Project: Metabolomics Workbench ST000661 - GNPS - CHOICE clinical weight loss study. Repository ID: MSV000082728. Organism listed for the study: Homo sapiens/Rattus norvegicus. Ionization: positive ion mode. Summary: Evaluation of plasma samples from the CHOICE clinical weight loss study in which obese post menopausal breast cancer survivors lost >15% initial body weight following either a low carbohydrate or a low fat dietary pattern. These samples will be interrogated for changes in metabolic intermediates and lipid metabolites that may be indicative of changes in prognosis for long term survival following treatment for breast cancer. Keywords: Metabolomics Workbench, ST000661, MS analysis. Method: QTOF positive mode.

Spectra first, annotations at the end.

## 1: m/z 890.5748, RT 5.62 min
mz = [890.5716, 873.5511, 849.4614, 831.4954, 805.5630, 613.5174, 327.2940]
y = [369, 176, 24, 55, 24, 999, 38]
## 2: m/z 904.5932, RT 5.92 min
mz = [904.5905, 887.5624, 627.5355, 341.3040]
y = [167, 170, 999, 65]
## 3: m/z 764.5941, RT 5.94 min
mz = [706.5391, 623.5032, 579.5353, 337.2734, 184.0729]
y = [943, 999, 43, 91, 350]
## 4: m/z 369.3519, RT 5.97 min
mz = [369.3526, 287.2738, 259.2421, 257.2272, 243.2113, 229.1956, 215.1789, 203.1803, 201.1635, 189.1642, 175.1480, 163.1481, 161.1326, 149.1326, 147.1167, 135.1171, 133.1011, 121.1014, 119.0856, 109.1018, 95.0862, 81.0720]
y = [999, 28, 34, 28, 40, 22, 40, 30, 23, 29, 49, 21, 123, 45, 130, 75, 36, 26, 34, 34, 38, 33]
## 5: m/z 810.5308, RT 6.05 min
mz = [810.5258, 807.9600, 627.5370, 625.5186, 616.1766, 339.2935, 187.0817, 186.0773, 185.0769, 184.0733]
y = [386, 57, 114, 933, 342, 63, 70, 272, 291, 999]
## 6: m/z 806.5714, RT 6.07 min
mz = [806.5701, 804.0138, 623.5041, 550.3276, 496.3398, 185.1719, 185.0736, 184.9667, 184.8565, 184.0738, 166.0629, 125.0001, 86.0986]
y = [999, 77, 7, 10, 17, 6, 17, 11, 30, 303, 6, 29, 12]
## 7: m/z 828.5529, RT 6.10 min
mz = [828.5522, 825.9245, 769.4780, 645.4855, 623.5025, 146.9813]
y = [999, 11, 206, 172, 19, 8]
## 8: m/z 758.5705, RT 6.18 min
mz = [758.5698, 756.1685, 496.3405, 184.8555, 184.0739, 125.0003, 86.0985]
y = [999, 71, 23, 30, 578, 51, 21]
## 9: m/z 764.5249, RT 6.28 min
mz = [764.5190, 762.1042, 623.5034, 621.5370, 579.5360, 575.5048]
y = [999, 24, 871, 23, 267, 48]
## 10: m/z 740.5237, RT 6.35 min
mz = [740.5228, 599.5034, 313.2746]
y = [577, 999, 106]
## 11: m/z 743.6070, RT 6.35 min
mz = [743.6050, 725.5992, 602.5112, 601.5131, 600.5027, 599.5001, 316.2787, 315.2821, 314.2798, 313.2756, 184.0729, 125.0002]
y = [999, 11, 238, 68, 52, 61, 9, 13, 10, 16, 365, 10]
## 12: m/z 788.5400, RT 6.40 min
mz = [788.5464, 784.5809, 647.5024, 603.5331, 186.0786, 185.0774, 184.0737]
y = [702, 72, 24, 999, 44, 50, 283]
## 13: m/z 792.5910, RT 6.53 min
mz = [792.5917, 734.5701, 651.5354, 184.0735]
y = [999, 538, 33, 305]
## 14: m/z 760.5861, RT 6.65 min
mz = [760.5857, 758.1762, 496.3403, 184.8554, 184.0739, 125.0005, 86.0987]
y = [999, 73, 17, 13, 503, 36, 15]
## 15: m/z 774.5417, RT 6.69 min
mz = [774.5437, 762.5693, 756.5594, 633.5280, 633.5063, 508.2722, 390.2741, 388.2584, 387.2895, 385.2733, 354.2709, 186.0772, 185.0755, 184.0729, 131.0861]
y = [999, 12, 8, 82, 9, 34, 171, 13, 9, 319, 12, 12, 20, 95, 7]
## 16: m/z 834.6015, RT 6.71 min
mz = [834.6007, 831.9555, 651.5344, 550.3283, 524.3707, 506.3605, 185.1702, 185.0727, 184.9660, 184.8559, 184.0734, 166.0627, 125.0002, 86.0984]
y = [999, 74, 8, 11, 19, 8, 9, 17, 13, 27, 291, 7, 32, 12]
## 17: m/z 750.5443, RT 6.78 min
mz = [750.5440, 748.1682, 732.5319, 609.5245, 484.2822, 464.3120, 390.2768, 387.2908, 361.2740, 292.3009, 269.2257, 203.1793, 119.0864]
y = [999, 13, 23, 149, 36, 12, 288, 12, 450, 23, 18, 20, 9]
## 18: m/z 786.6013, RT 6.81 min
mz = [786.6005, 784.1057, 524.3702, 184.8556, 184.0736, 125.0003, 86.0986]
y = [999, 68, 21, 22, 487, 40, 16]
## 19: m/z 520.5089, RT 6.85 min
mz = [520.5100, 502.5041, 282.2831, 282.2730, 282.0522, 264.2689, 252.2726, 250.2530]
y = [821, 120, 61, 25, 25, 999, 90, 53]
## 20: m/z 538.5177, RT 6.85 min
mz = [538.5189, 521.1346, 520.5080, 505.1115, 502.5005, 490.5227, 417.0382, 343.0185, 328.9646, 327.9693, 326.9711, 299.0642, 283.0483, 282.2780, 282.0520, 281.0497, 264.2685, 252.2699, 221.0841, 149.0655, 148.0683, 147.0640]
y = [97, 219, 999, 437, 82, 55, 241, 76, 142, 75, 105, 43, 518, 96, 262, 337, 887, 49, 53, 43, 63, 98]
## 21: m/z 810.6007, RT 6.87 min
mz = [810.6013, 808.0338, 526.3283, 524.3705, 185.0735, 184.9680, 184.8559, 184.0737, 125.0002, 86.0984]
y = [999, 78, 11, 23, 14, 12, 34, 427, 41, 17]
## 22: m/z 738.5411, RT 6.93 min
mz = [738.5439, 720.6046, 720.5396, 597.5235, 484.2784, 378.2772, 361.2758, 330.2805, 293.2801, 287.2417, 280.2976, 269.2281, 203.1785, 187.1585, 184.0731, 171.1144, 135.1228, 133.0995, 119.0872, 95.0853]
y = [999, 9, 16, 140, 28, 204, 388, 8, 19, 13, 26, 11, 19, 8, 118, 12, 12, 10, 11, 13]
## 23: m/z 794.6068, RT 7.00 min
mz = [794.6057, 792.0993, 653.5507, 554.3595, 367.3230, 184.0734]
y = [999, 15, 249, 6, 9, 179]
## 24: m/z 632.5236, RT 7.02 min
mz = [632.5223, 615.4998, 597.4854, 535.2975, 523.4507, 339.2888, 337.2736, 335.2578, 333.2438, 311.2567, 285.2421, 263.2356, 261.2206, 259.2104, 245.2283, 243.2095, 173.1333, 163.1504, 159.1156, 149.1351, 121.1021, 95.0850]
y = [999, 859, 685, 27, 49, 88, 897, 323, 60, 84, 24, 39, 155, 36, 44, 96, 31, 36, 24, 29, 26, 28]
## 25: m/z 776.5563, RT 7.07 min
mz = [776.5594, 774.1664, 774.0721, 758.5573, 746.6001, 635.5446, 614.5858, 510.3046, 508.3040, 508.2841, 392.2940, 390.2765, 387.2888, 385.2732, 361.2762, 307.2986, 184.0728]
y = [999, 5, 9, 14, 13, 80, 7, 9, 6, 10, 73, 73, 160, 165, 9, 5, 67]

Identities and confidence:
1 (890.5748): Level 3: PI 37:4 | C46H81O13P | [M+NH4]+.
Fragment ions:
613.5174 C40H69O4+
873.5511 C46H82O13P+
890.5716 precursor
2 (904.5932): Ion C47H87NO13P+, likely [M+NH4]+ of C47H83O13P; structure open. Likely class: Glycerophospholipids.
Fragment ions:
341.3040 C21H41O3+
627.5355 C41H71O4+
887.5624 C47H84O13P+
904.5905 precursor
3 (764.5941): Unknown.
4 (369.3519): Composition C27H45+; not identified further. Likely class: Steroids and steroid derivatives.
Fragment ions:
95.0862 C7H11+
109.1018 C8H13+
119.0856 C9H11+
121.1014 C9H13+
133.1011 C10H13+
135.1171 C10H15+
147.1167 C11H15+
149.1326 C11H17+
161.1326 C12H17+
163.1481 C12H19+
175.1480 C13H19+
189.1642 C14H21+
201.1635 C15H21+
203.1803 C15H23+
215.1789 C16H23+
229.1956 C17H25+
243.2113 C18H27+
257.2272 C19H29+
259.2421 C19H31+
287.2738 C21H35+
369.3526 precursor
5 (810.5308): Lipid: PS 38:5 (C44H76NO10P, [M+H]+). Sum composition; the individual chains are not resolved.
Fragment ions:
627.5370 C41H71O4+
810.5258 precursor
6 (806.5714): Lipid: PC 38:6 (C46H80NO8P, [M+H]+). Only the total of carbons and double bonds is known.
Fragment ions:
125.0001 C2H6O4P+
184.0738 C5H15NO4P+
806.5701 precursor
7 (828.5529): Ion C46H80NNaO8P+, likely [M+Na]+ of C46H80NO8P; structure open. Likely class: Glycerophospholipids.
Fragment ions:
769.4780 C43H71NaO8P+
828.5522 precursor
8 (758.5705): Level 3: PC 34:2 | C42H80NO8P | [M+H]+.
Fragment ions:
125.0003 C2H6O4P+
184.0739 C5H15NO4P+
758.5698 precursor
9 (764.5249): [M+H]+ of PE 38:6, C43H74NO8P (rule-based lipid annotation). Sum composition; the individual chains are not resolved.
Fragment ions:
575.5048 C37H67O4+
579.5360 C37H71O4+
623.5034 C41H67O4+
764.5190 precursor
10 (740.5237): Composition C41H75NO8P+; not identified further. Likely class: Glycerophospholipids.
Fragment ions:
313.2746 C19H37O3+
599.5034 C39H67O4+
740.5228 precursor
11 (743.6070): Level 3: SM 37:2;O2 | C42H83N2O6P | [M+H]+.
Fragment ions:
184.0729 C5H15NO4P+
743.6050 precursor
12 (788.5400): [M+H]+ of PS 36:2, C42H78NO10P (rule-based lipid annotation). Only the total of carbons and double bonds is known.
Fragment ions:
603.5331 C39H71O4+
788.5464 precursor
13 (792.5910): Lipid: PC O-38:6 (C46H82NO7P, [M+H]+). Sum composition; the individual chains are not resolved.
Fragment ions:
184.0735 C5H15NO4P+
792.5917 precursor
14 (760.5861): [M+H]+ of PC 34:1, C42H82NO8P (rule-based lipid annotation).
Fragment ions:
125.0005 C2H6O4P+
184.0739 C5H15NO4P+
760.5857 precursor
15 (774.5417): Composition C45H77NO7P+; not identified further. Likely class: Glycerophospholipids.
Fragment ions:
184.0729 C5H15NO4P+
633.5280 C43H69O3+
774.5437 precursor
16 (834.6015): Fragments are those of a phosphatidylcholine. Mass fits PC 40:6, C48H84NO8P, as [M+H]+.
Fragment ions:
125.0002 C2H6O4P+
184.0734 C5H15NO4P+
524.3707 C26H55NO7P+
834.6007 precursor
17 (750.5443): Ion C43H77NO7P+, likely [M+H]+ of C43H76NO7P; structure open. Likely class: Glycerophospholipids.
Fragment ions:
203.1793 C15H23+
292.3009 C20H38N+
361.2740 C23H37O3+
390.2768 C20H41NO4P+
484.2822 C25H43NO6P+
609.5245 C41H69O3+
732.5319 C43H75NO6P+
750.5440 precursor
18 (786.6013): [M+H]+ of PC 36:2, C44H84NO8P (rule-based lipid annotation). Only the total of carbons and double bonds is known.
Fragment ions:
125.0003 C2H6O4P+
184.0736 C5H15NO4P+
524.3702 C26H55NO7P+
786.6005 precursor
19 (520.5089): Composition C34H66NO2+; not identified further. Likely class: Sphingolipids.
Fragment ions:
250.2530 C17H32N+
264.2689 C18H34N+
520.5100 precursor
20 (538.5177): ceramide; Cer 18:1;O2/16:0; C34H67NO3; [M+H]+. Double-bond positions are not determined.
Fragment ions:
252.2699 C17H34N+
264.2685 C18H34N+
282.2780 C18H36NO+
502.5005 C34H64NO+
520.5080 C34H66NO2+
538.5189 precursor
21 (810.6007): PC 38:4, C46H84NO8P, [M+H]+; phosphatidylcholine by its class-specific fragments. Only the total of carbons and double bonds is known.
Fragment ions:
125.0002 C2H6O4P+
184.0737 C5H15NO4P+
524.3705 C26H55NO7P+
810.6013 precursor
22 (738.5411): Composition C42H77NO7P+; not identified further. Likely class: Glycerophospholipids.
Fragment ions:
184.0731 C5H15NO4P+
203.1785 C15H23+
361.2758 C23H37O3+
597.5235 C40H69O3+
738.5439 precursor
23 (794.6068): Level 3: PC O-38:5 | C46H84NO7P | [M+H]+. Only the total of carbons and double bonds is known.
Fragment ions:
184.0734 C5H15NO4P+
794.6057 precursor
24 (632.5236): Level 3: DG 18:2_18:3 | C39H66O5 | [M+NH4]+.
Fragment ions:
243.2095 C18H27+
261.2206 C18H29O+
263.2356 C18H31O+
311.2567 C19H35O3+
333.2438 C21H33O3+
335.2578 C21H35O3+
337.2736 C21H37O3+
339.2888 C21H39O3+
523.4507 C36H59O2+
597.4854 C39H65O4+
615.4998 C39H67O5+
632.5223 precursor
25 (776.5563): Composition C45H79NO7P+; not identified further. Likely class: Glycerophospholipids.
Fragment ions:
184.0728 C5H15NO4P+
387.2888 C25H39O3+
390.2765 C20H41NO4P+
508.2841 C27H43NO6P+
614.5858 C41H76NO2+
635.5446 C43H71O3+
776.5594 precursor
